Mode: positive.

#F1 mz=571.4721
[55.0550, 159] C4H7+
[57.0706, 133] C4H9+
[67.0550, 150] C5H7+
[69.0706, 287] C5H9+
[71.0861, 99] C5H11+
[79.0548, 108] C6H7+
[81.0704, 195] C6H9+
[83.0861, 368] C6H11+
[93.0704, 200] C7H9+
[95.0858, 225] C7H11+
[97.1016, 372] C7H13+
[107.0858, 156] C8H11+
[109.1011, 119] C8H13+
[111.1170, 145] C8H15+
[119.0856, 91] C9H11+
[121.1012, 228] C9H13+
[135.1168, 161] C10H15+
[571.4714, 999] C37H63O4+ precursor
Which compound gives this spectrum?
Composition C37H63O4+; not identified further. Likely class: Glycerolipids. Retention 406 s.

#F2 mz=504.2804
[71.0497, 92] C4H7O+
[81.0704, 115] C6H9+
[85.0289, 174] C4H5O2+
[95.0859, 121] C7H11+
[97.0287, 109] C5H5O2+
[105.0186, 287] C3H5O4+
[105.0700, 116] C8H9+
[109.1015, 194] C8H13+
[119.0857, 420] C9H11+
[127.0390, 269] C6H7O3+
[127.1118, 283] C8H15O+
[133.1009, 91] C10H13+
[135.1168, 150] C10H15+
[145.0494, 165] C6H9O4+
[147.1168, 124] C11H15+
[203.1793, 677] C15H23+
[221.1898, 999] C15H25O+
[231.0499, 85] C9H11O7+
Annotation?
C24H42NO10+; most likely C24H38O10 as [M+NH4]+. No structure assigned. Retention 409 s.

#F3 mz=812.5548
[57.0707, 22]
[57.9106, 20]
[71.0860, 50] C5H11+
[82.9131, 28]
[147.1491, 26]
[239.2365, 105] C16H31O+
[311.7266, 26]
[313.2732, 999] C19H37O3+
[334.6973, 37]
[334.7309, 62]
[334.7658, 46]
[465.2509, 43] C22H41O8S+
[539.2882, 82] C25H47O10S+
[551.5032, 387] C35H67O4+
[581.2775, 34]
[670.4465, 36]
Annotation?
Lipid: SQDG 16:0_16:0 (C41H78O12S, [M+NH4]+). Retention 415 s.

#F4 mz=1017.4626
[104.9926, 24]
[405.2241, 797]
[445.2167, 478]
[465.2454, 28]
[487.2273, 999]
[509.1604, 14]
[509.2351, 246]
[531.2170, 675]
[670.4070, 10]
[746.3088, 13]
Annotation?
Unknown. Retention 413 s.

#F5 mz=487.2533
[71.0498, 137] C4H7O+
[81.0704, 210] C6H9+
[93.0702, 39]
[95.0859, 82] C7H11+
[105.0702, 209] C8H9+
[107.0857, 54] C8H11+
[109.1014, 191] C8H13+
[119.0856, 778] C9H11+
[123.1170, 87] C9H15+
[127.1118, 409] C8H15O+
[133.1011, 175] C10H13+
[135.1168, 356] C10H15+
[143.1069, 37]
[147.1167, 173] C11H15+
[149.1324, 73] C11H17+
[161.1320, 59] C12H17+
[203.1793, 861] C15H23+
[221.1898, 999] C15H25O+
Which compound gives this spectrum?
Composition C24H39O10+; not identified further. Retention 414 s.

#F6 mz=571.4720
[55.0551, 162] C4H7+
[57.0706, 167] C4H9+
[67.0550, 180] C5H7+
[69.0705, 307] C5H9+
[71.0862, 102] C5H11+
[79.0547, 142] C6H7+
[81.0704, 235] C6H9+
[83.0861, 361] C6H11+
[93.0703, 228] C7H9+
[95.0859, 208] C7H11+
[97.1015, 349] C7H13+
[107.0859, 190] C8H11+
[109.1015, 125] C8H13+
[111.1170, 164] C8H15+
[121.1013, 234] C9H13+
[133.1012, 101] C10H13+
[135.1170, 133] C10H15+
[571.4722, 999] C37H63O4+ precursor
Which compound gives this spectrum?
Composition C37H63O4+; not identified further. Likely class: Glycerolipids. Retention 403 s.

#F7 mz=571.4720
[55.0550, 139] C4H7+
[57.0707, 141] C4H9+
[67.0549, 167] C5H7+
[69.0705, 341] C5H9+
[71.0862, 100] C5H11+
[79.0547, 123] C6H7+
[81.0704, 202] C6H9+
[83.0860, 355] C6H11+
[93.0703, 206] C7H9+
[95.0859, 215] C7H11+
[97.1016, 404] C7H13+
[107.0858, 148] C8H11+
[109.1012, 94] C8H13+
[111.1168, 145] C8H15+
[119.0857, 79] C9H11+
[121.1012, 240] C9H13+
[135.1165, 140] C10H15+
[571.4717, 999] C37H63O4+ precursor
Best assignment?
Composition C37H63O4+; not identified further. Likely class: Glycerolipids. Retention 412 s.

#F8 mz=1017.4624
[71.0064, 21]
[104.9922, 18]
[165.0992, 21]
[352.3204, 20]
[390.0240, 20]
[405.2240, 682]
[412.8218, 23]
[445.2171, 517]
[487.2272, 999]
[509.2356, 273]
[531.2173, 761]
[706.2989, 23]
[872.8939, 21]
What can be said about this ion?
Unknown. Retention 414 s.

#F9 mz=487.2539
[71.0498, 164] C4H7O+
[81.0704, 269] C6H9+
[85.0289, 43] C4H5O2+
[95.0856, 96] C7H11+
[105.0701, 231] C8H9+
[107.0857, 50] C8H11+
[109.1014, 207] C8H13+
[119.0856, 779] C9H11+
[123.1169, 88] C9H15+
[127.1118, 450] C8H15O+
[133.1010, 174] C10H13+
[135.1167, 347] C10H15+
[147.1167, 178] C11H15+
[149.1324, 92] C11H17+
[161.1323, 60] C12H17+
[203.1792, 827] C15H23+
[221.1896, 999] C15H25O+
[334.7284, 51]
What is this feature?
Composition C24H39O10+; not identified further. Retention 413 s.

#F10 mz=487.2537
[69.0706, 87] C5H9+
[81.0704, 81] C6H9+
[85.0289, 136] C4H5O2+
[99.0443, 68] C5H7O2+
[105.0184, 98] C3H5O4+
[105.0700, 62] C8H9+
[109.0288, 73] C6H5O2+
[119.0856, 104] C9H11+
[125.1325, 727] C9H17+
[127.0391, 230] C6H7O3+
[127.1121, 72] C8H15O+
[145.0494, 76] C6H9O4+
[153.1275, 110] C10H17O+
[159.0285, 84] C6H7O5+
[203.1790, 161] C15H23+
[221.1899, 999] C15H25O+
[239.2002, 104] C15H27O2+
[469.1434, 141]
What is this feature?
Composition C24H39O10+; not identified further. Retention 410 s.

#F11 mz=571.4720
[55.0549, 181] C4H7+
[57.0706, 106] C4H9+
[67.0549, 158] C5H7+
[69.0706, 305] C5H9+
[71.0862, 91] C5H11+
[79.0549, 129] C6H7+
[81.0704, 260] C6H9+
[83.0860, 390] C6H11+
[93.0703, 210] C7H9+
[95.0859, 223] C7H11+
[97.1015, 398] C7H13+
[107.0858, 141] C8H11+
[109.1015, 89] C8H13+
[111.1172, 173] C8H15+
[119.0857, 82] C9H11+
[121.1014, 208] C9H13+
[135.1167, 116] C10H15+
[571.4725, 999] C37H63O4+ precursor
What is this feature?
Composition C37H63O4+; not identified further. Likely class: Glycerolipids. Retention 404 s.

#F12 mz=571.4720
[55.0550, 142] C4H7+
[57.0707, 159] C4H9+
[67.0550, 153] C5H7+
[69.0705, 275] C5H9+
[71.0862, 130] C5H11+
[79.0549, 114] C6H7+
[81.0704, 206] C6H9+
[83.0860, 368] C6H11+
[91.0548, 72] C7H7+
[93.0703, 235] C7H9+
[95.0860, 219] C7H11+
[97.1015, 414] C7H13+
[107.0858, 117] C8H11+
[109.1015, 113] C8H13+
[111.1169, 164] C8H15+
[121.1013, 184] C9H13+
[135.1167, 93] C10H15+
[571.4711, 999] C37H63O4+ precursor
Identity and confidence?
Composition C37H63O4+; not identified further. Likely class: Glycerolipids. Retention 407 s.

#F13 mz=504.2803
[81.0702, 107] C6H9+
[85.0288, 167] C4H5O2+
[95.0861, 120] C7H11+
[97.0290, 110] C5H5O2+
[105.0186, 281] C3H5O4+
[105.0698, 94] C8H9+
[109.1014, 156] C8H13+
[119.0857, 397] C9H11+
[127.0390, 285] C6H7O3+
[127.1118, 289] C8H15O+
[133.1014, 78] C10H13+
[135.1168, 136] C10H15+
[145.0498, 181] C6H9O4+
[147.1165, 78] C11H15+
[203.1794, 712] C15H23+
[205.1948, 76] C15H25+
[221.1898, 999] C15H25O+
[231.0505, 83] C9H11O7+
Identity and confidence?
C24H42NO10+; most likely C24H38O10 as [M+NH4]+. No structure assigned. Retention 410 s.

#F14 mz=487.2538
[71.0498, 72] C4H7O+
[81.0705, 261] C6H9+
[95.0861, 95] C7H11+
[105.0703, 181] C8H9+
[109.1016, 153] C8H13+
[119.0857, 623] C9H11+
[123.1170, 94] C9H15+
[127.1118, 433] C8H15O+
[133.1014, 161] C10H13+
[135.1168, 301] C10H15+
[147.1169, 137] C11H15+
[149.1330, 69] C11H17+
[161.1326, 59] C12H17+
[203.1792, 571] C15H23+
[221.1897, 999] C15H25O+
[232.1955, 61]
[387.8390, 62]
[469.1432, 226]
What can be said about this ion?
Composition C24H39O10+; not identified further. Retention 415 s.

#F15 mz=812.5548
[57.0706, 46] C4H9+
[83.0856, 39]
[95.0858, 36]
[98.0729, 30]
[239.2361, 108] C16H31O+
[313.2732, 999] C19H37O3+
[334.6866, 53]
[334.7258, 92]
[465.2476, 40]
[501.3250, 29]
[539.2880, 91] C25H47O10S+
[551.5041, 379] C35H67O4+
[670.3702, 37]
[696.4440, 33]
Annotation?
[M+NH4]+ of SQDG 16:0_16:0, C41H78O12S (rule-based lipid annotation). Retention 411 s.

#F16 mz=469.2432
[81.0704, 731] C6H9+
[85.0289, 529] C4H5O2+
[95.0859, 904] C7H11+
[109.1014, 918] C8H13+
[119.0857, 859] C9H11+
[121.1012, 444] C9H13+
[123.1169, 711] C9H15+
[127.0390, 724] C6H7O3+
[127.1118, 999] C8H15O+
[145.1010, 423] C11H13+
[147.1167, 483] C11H15+
[157.1012, 493] C12H13+
[159.1167, 526] C12H15+
[203.1793, 762] C15H23+
[219.1742, 526] C15H23O+
[221.1898, 617] C15H25O+
[311.2003, 582] C21H27O2+ (loss of C3H10O7)
[329.2111, 489] C21H29O3+ (loss of C3H8O6)
What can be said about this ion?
Best ion formula, uncertain: C24H37O9+. Retention 408 s.

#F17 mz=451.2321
[69.0341, 501] C4H5O+
[71.0498, 429] C4H7O+
[85.0289, 430] C4H5O2+
[95.0859, 999] C7H11+
[109.1014, 639] C8H13+
[119.0856, 930] C9H11+
[121.1013, 500] C9H13+
[127.0390, 432] C6H7O3+
[127.1117, 501] C8H15O+
[145.1010, 551] C11H13+
[157.1011, 679] C12H13+
[159.1167, 579] C12H15+
[201.1635, 466] C15H21+
[203.1793, 487] C15H23+
[311.2001, 895] C21H27O2+ (loss of C3H8O6)
[329.2107, 696] C21H29O3+ (loss of C3H6O5)
[433.2219, 612] C24H33O7+ (loss of H2O)
[451.2323, 962] C24H35O8+ precursor
What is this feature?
Best ion formula, uncertain: C24H35O8+. Retention 408 s.

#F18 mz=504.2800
[71.0498, 40]
[81.0704, 69] C6H9+
[95.0857, 29]
[105.0185, 12]
[105.0702, 81] C8H9+
[109.1016, 64] C8H13+
[119.0857, 352] C9H11+
[121.1011, 13]
[123.1169, 19]
[127.0388, 14]
[127.1118, 225] C8H15O+
[133.1012, 76] C10H13+
[135.1166, 107] C10H15+
[147.1165, 63] C11H15+
[149.1324, 38]
[161.1321, 21]
[203.1794, 488] C15H23+
[221.1898, 999] C15H25O+
Identity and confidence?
C24H42NO10+; most likely C24H38O10 as [M+NH4]+. No structure assigned. Retention 415 s.

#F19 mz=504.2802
[71.0498, 49] C4H7O+
[81.0704, 72] C6H9+
[95.0858, 22]
[99.0807, 11]
[105.0701, 91] C8H9+
[107.0857, 18]
[109.1013, 60] C8H13+
[119.0856, 333] C9H11+
[123.1169, 27]
[127.1117, 210] C8H15O+
[133.1011, 85] C10H13+
[135.1167, 122] C10H15+
[147.1167, 67] C11H15+
[149.1324, 33]
[161.1320, 29]
[163.1479, 13]
[203.1792, 468] C15H23+
[221.1897, 999] C15H25O+
Annotation?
C24H42NO10+; most likely C24H38O10 as [M+NH4]+. No structure assigned. Retention 414 s.

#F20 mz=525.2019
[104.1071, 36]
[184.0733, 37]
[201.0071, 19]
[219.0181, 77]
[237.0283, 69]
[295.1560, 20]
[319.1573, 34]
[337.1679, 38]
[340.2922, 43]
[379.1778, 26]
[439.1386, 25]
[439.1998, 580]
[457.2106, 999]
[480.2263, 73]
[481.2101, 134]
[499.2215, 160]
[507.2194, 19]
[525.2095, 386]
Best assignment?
No annotation. Retention 409 s.

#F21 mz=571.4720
[55.0550, 152] C4H7+
[57.0706, 150] C4H9+
[67.0549, 136] C5H7+
[69.0705, 278] C5H9+
[71.0861, 77] C5H11+
[79.0547, 143] C6H7+
[81.0704, 197] C6H9+
[83.0860, 397] C6H11+
[93.0702, 248] C7H9+
[95.0859, 210] C7H11+
[97.1015, 368] C7H13+
[107.0857, 128] C8H11+
[109.1015, 107] C8H13+
[111.1173, 125] C8H15+
[121.1016, 194] C9H13+
[133.1008, 73] C10H13+
[135.1170, 123] C10H15+
[571.4709, 999] C37H63O4+ precursor
Best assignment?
Composition C37H63O4+; not identified further. Likely class: Glycerolipids. Retention 408 s.

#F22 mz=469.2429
[81.0704, 751] C6H9+
[85.0289, 588] C4H5O2+
[95.0859, 999] C7H11+
[109.1014, 959] C8H13+
[119.0856, 931] C9H11+
[121.1012, 447] C9H13+
[123.1169, 621] C9H15+
[127.0390, 575] C6H7O3+
[127.1118, 987] C8H15O+
[145.1011, 442] C11H13+
[147.1168, 450] C11H15+
[157.1011, 511] C12H13+
[159.1168, 582] C12H15+
[203.1793, 794] C15H23+
[219.1740, 427] C15H23O+
[221.1898, 644] C15H25O+
[311.2004, 638] C21H27O2+ (loss of C3H10O7)
[329.2107, 484] C21H29O3+ (loss of C3H8O6)
Annotation?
Best ion formula, uncertain: C24H37O9+. Retention 409 s.

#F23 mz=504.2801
[71.0496, 45] C4H7O+
[81.0704, 63] C6H9+
[95.0859, 27]
[105.0187, 21]
[105.0701, 89] C8H9+
[107.0856, 18]
[109.1013, 93] C8H13+
[119.0856, 350] C9H11+
[123.1169, 27]
[127.1118, 192] C8H15O+
[133.1013, 77] C10H13+
[135.1168, 135] C10H15+
[147.1168, 77] C11H15+
[149.1324, 27]
[161.1321, 28]
[203.1793, 494] C15H23+
[221.1898, 999] C15H25O+
[334.7222, 26]
Best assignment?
C24H42NO10+; most likely C24H38O10 as [M+NH4]+. No structure assigned. Retention 412 s.

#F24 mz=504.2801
[71.0497, 44] C4H7O+
[81.0703, 72] C6H9+
[95.0858, 29]
[99.0808, 11]
[105.0184, 15]
[105.0701, 94] C8H9+
[107.0856, 19]
[109.1013, 76] C8H13+
[119.0856, 382] C9H11+
[123.1168, 31]
[127.1117, 222] C8H15O+
[133.1011, 82] C10H13+
[135.1167, 137] C10H15+
[147.1166, 70] C11H15+
[149.1324, 38]
[161.1322, 29]
[203.1792, 499] C15H23+
[221.1896, 999] C15H25O+
Annotation?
C24H42NO10+; most likely C24H38O10 as [M+NH4]+. No structure assigned. Retention 413 s.

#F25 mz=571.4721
[55.0550, 134] C4H7+
[57.0707, 155] C4H9+
[67.0549, 178] C5H7+
[69.0705, 298] C5H9+
[71.0861, 88] C5H11+
[79.0547, 153] C6H7+
[81.0705, 258] C6H9+
[83.0860, 360] C6H11+
[93.0703, 196] C7H9+
[95.0861, 228] C7H11+
[97.1016, 398] C7H13+
[107.0857, 189] C8H11+
[109.1012, 123] C8H13+
[111.1171, 167] C8H15+
[121.1012, 221] C9H13+
[135.1167, 152] C10H15+
[261.2209, 99] C18H29O+
[571.4713, 999] C37H63O4+ precursor
What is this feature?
Composition C37H63O4+; not identified further. Likely class: Glycerolipids. Retention 400 s.

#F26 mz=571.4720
[55.0550, 157] C4H7+
[57.0707, 141] C4H9+
[67.0549, 167] C5H7+
[69.0705, 342] C5H9+
[71.0862, 156] C5H11+
[79.0547, 155] C6H7+
[81.0705, 256] C6H9+
[83.0860, 395] C6H11+
[93.0705, 225] C7H9+
[95.0858, 194] C7H11+
[97.1016, 432] C7H13+
[107.0859, 185] C8H11+
[109.1016, 122] C8H13+
[111.1170, 172] C8H15+
[119.0859, 95] C9H11+
[121.1013, 250] C9H13+
[135.1167, 165] C10H15+
[571.4717, 999] C37H63O4+ precursor
What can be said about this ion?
Composition C37H63O4+; not identified further. Likely class: Glycerolipids. Retention 405 s.

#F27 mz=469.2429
[81.0703, 680] C6H9+
[85.0289, 443] C4H5O2+
[95.0860, 713] C7H11+
[109.1013, 760] C8H13+
[119.0858, 860] C9H11+
[121.1012, 373] C9H13+
[123.1169, 538] C9H15+
[127.0389, 562] C6H7O3+
[127.1119, 999] C8H15O+
[157.1013, 378] C12H13+
[159.1168, 384] C12H15+
[203.1791, 524] C15H23+
[219.1736, 377] C15H23O+
[221.1893, 552] C15H25O+
[311.1995, 575] C21H27O2+ (loss of C3H10O7)
[329.2098, 601] C21H29O3+ (loss of C3H8O6)
[451.2320, 467] C24H35O8+ (loss of H2O)
[469.2456, 404] C24H37O9+ precursor
Best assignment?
Best ion formula, uncertain: C24H37O9+. Retention 410 s.

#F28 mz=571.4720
[55.0550, 135] C4H7+
[57.0706, 144] C4H9+
[67.0549, 141] C5H7+
[69.0705, 259] C5H9+
[71.0863, 124] C5H11+
[79.0547, 114] C6H7+
[81.0705, 224] C6H9+
[83.0861, 312] C6H11+
[93.0702, 209] C7H9+
[95.0861, 204] C7H11+
[97.1015, 327] C7H13+
[107.0859, 125] C8H11+
[109.1015, 109] C8H13+
[111.1170, 106] C8H15+
[119.0855, 77] C9H11+
[121.1013, 232] C9H13+
[135.1168, 150] C10H15+
[571.4717, 999] C37H63O4+ precursor
Identity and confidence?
Composition C37H63O4+; not identified further. Likely class: Glycerolipids. Retention 401 s.

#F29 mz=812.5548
[57.0708, 30]
[71.0859, 35]
[85.1017, 38]
[121.9613, 41]
[123.1165, 44] C9H15+
[169.1229, 31]
[169.1395, 31]
[228.1226, 31]
[239.2366, 122] C16H31O+
[262.8248, 34]
[301.2298, 29]
[307.8071, 34]
[313.2733, 999] C19H37O3+
[313.3093, 67] C20H41O2+
[372.7259, 31]
[539.2871, 105] C25H47O10S+
[551.5011, 381] C35H67O4+
[739.4739, 37]
What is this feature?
SQDG 16:0_16:0, C41H78O12S, [M+NH4]+; sulfoquinovosyldiacylglycerol by its class-specific fragments. Retention 412 s.

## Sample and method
Species: Matricaria chamomilla var. recutita
Mass spectrometer: Orbitrap Fusion
Material: flower
Setting: botanical garden, adult live plants
Data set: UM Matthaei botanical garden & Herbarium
Tags: Plant peptides
